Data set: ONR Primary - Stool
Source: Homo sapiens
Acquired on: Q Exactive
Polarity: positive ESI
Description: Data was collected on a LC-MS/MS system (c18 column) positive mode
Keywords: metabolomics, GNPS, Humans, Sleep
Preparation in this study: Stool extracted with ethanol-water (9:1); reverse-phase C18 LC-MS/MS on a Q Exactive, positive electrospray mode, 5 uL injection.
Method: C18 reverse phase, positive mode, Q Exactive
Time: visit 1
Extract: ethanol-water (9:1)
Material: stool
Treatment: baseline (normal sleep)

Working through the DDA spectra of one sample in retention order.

{"spectrumId": "F1", "pepmass": 330.2635, "precursorCharge": "1+", "retentionTimeS": 263, "ms2": {"67.0545": [70, "C5H7+"], "81.0700": [74, "C6H9+"], "83.0856": [51, "C6H11+"], "93.0699": [67, "C7H9+"], "95.0856": [100, "C7H11+"], "109.1012": [63, "C8H13+"], "149.1324": [79, "C11H17+"], "173.1177": [86, "C9H17O3+"], "195.1381": 92, "277.2156": [50, "C18H29O2+"]}}
Assignment: The ion is C18H36NO4+. Estimated probability 1.00.

{"spectrumId": "F2", "pepmass": 489.3568, "precursorCharge": "1+", "retentionTimeS": 264, "ms2": {"81.0700": [58, "C6H9+"], "97.1012": [45, "C7H13+"], "107.0854": [49, "C8H11+"], "109.1012": [44, "C8H13+"], "121.1011": [46, "C9H13+"], "125.0958": [52, "C8H13O+"], "151.1116": [71, "C10H15O+"], "453.3359": [50, "C30H45O3+"], "471.3477": [69, "C30H47O4+"], "489.3556": [100, "C30H49O5+ (precursor)"]}}
Assignment: The ion is C30H49O5+. Estimated probability 0.99.

{"spectrumId": "F3", "pepmass": 285.1691, "precursorCharge": "1+", "retentionTimeS": 266, "ms2": {"81.0336": [90, "C5H5O+"], "83.0857": [44, "C6H11+"], "85.0286": [50, "C4H5O2+"], "95.0492": [46, "C6H7O+"], "119.0856": [39, "C9H11+"], "147.1167": [41, "C11H15+"], "175.1118": [41, "C12H15O+"], "193.1223": [100, "C12H17O2+"], "211.1329": [75, "C12H19O3+"], "285.1674": [33, "C15H25O5+ (precursor)"]}}
Assignment: The ion is C15H25O5+. Estimated probability 1.00.

{"spectrumId": "F4", "pepmass": 359.1489, "precursorCharge": "1+", "retentionTimeS": 281, "ms2": {"83.0856": [22, "C6H11+"], "107.0856": [35, "C8H11+"], "121.0284": [23, "C7H5O2+"], "125.0962": [37, "C8H13O+"], "161.0958": [22, "C11H13O+"], "253.0858": [47, "C16H13O3+"], "299.1282": [22, "C18H19O4+"], "313.1067": [23, "C18H17O5+"], "327.1228": [100, "C19H19O5+"], "359.1465": [35, "C20H23O6+ (precursor)"]}}
Assignment: Best ion formula, uncertain: C20H23O6+. Estimated probability 0.88.
Chance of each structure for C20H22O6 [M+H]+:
  pinoresinol, COc1cc(C2OCC3C(c4ccc(O)c(OC)c4)OCC23)ccc1O (0.08)
  Columbin, CC12CC(c3ccoc3)OC(=O)C1CCC1(C)C2C2C=CC1(O)C(=O)O2 (0.05)
  none of these (0.87)

{"spectrumId": "F5", "pepmass": 381.2264, "precursorCharge": "1+", "retentionTimeS": 282, "ms2": {"93.0700": [30, "C7H9+"], "107.0853": [28, "C8H11+"], "109.0648": [24, "C7H9O+"], "111.0809": [13, "C7H11O+"], "123.0802": [24, "C8H11O+"], "125.0959": [27, "C8H13O+"], "127.1120": [27, "C8H15O+"], "149.0963": [14, "C10H13O+"], "205.1230": [24, "C13H17O2+"], "381.2281": [100, "C21H33O6+ (precursor)"]}}
Assignment: Best ion formula, uncertain: C21H33O6+. Estimated probability 0.64.

{"spectrumId": "F6", "pepmass": 238.1434, "precursorCharge": "1+", "retentionTimeS": 283, "ms2": {"95.0856": [6, "C7H11+"], "107.0853": [6, "C8H11+"], "109.0646": [12, "C7H9O+"], "119.0856": [8, "C9H11+"], "135.0802": [5, "C9H11O+"], "136.1125": [5, "C9H14N+"], "137.0960": [7, "C9H13O+"], "178.1226": [100, "C11H16NO+"], "179.1260": 7, "238.1437": [59, "C13H20NO3+ (precursor)"]}}
Assignment: Ion C13H20NO3+, likely [M+H]+ of C13H19NO3; structure open. Estimated probability 0.73.

{"spectrumId": "F7", "pepmass": 425.2514, "precursorCharge": "1+", "retentionTimeS": 288, "ms2": {"95.0856": [21, "C7H11+"], "97.1014": [23, "C7H13+"], "107.0856": [23, "C8H11+"], "125.0963": [24, "C8H13O+"], "135.1167": [46, "C10H15+"], "145.1013": [20, "C11H13+"], "163.1117": [53, "C11H15O+"], "209.1153": 25, "227.1276": [63, "C12H19O4+"], "425.2537": [100, "C23H37O7+ (precursor)"]}}
Assignment: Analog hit: 2-[5-[2-[2-[5-(2-oxopropyl)oxolan-2-yl]propanoyloxy]butyl]oxolan-2-yl]propanoic acid | CCC(CC1CCC(C(C)C(=O)O)O1)OC(=O)C(C)C1CCC(CC(C)=O)O1 | [M+H-H2O]+ | delta +44.0262 | +C2H4O. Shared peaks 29, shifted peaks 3. That gives C23H37O7+. Treat the relationship as a lead only.

{"spectrumId": "F8", "pepmass": 430.3159, "precursorCharge": "1+", "retentionTimeS": 296, "ms2": {"81.0700": [33, "C6H9+"], "93.0700": [37, "C7H9+"], "97.1014": [35, "C7H13+"], "99.0440": [23, "C5H7O2+"], "107.0854": [36, "C8H11+"], "109.1015": [28, "C8H13+"], "121.1012": [32, "C9H13+"], "125.0962": [100, "C8H13O+"], "377.2698": [26, "C23H37O4+"], "395.2804": [33, "C23H39O5+"]}}
Assignment: Ion C23H44NO6+, likely [M+NH4]+ of C23H40O6; structure open. Estimated probability 0.95.

{"spectrumId": "F9", "pepmass": 335.2202, "precursorCharge": "1+", "retentionTimeS": 296, "ms2": {"93.0699": [7, "C7H9+"], "107.0854": [9, "C8H11+"], "109.0646": [4, "C7H9O+"], "109.1012": [5, "C8H13+"], "121.0647": [9, "C8H9O+"], "123.0805": [7, "C8H11O+"], "125.0962": [7, "C8H13O+"], "149.0963": [7, "C10H13O+"], "317.2107": [10, "C20H29O3+"], "335.2196": [100, "C20H31O4+ (precursor)"]}}
Assignment: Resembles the [M+H]+ spectrum of FA 18:4;O (m/z 293.2111); the precursor differs by +C2H2O. 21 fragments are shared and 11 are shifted. Formula C20H30O4, [M+H]+. The formula is firmer than the structure.

{"spectrumId": "F10", "pepmass": 461.3251, "precursorCharge": "1+", "retentionTimeS": 297, "ms2": {"93.0699": [30, "C7H9+"], "99.0442": [38, "C5H7O2+"], "107.0854": [61, "C8H11+"], "119.0857": [34, "C9H11+"], "121.1011": [36, "C9H13+"], "123.0804": [34, "C8H11O+"], "125.0961": [100, "C8H13O+"], "137.0961": [31, "C9H13O+"], "149.0962": [38, "C10H13O+"], "163.1116": [33, "C11H15O+"]}}
Assignment: The ion is C28H45O5+. Estimated probability 0.93.

{"spectrumId": "F11", "pepmass": 313.2365, "precursorCharge": "1+", "retentionTimeS": 298, "ms2": {"67.0546": [15, "C5H7+"], "81.0702": [26, "C6H9+"], "85.1013": [96, "C6H13+"], "93.0699": [30, "C7H9+"], "95.0855": [56, "C7H11+"], "107.0856": [30, "C8H11+"], "113.0960": [100, "C7H13O+"], "119.0855": [34, "C9H11+"], "121.1013": [44, "C9H13+"], "165.1273": [26, "C11H17O+"]}}
Assignment: The ion is C18H33O4+. Estimated probability 0.99.

{"spectrumId": "F12", "pepmass": 547.3130, "precursorCharge": "1+", "retentionTimeS": 305, "ms2": {"55.0548": [22, "C4H7+"], "81.0701": [24, "C6H9+"], "83.0856": [59, "C6H11+"], "97.1009": [46, "C7H13+"], "107.0855": [48, "C8H11+"], "111.0804": [44, "C7H11O+"], "125.0958": [100, "C8H13O+"], "175.0966": [23, "C8H15O4+"], "189.1121": [49, "C9H17O4+"], "227.1277": [64, "C12H19O4+"]}}
Assignment: Formula C27H46O11 ([M+H]+), rings plus double bonds: 5. No structure assigned.
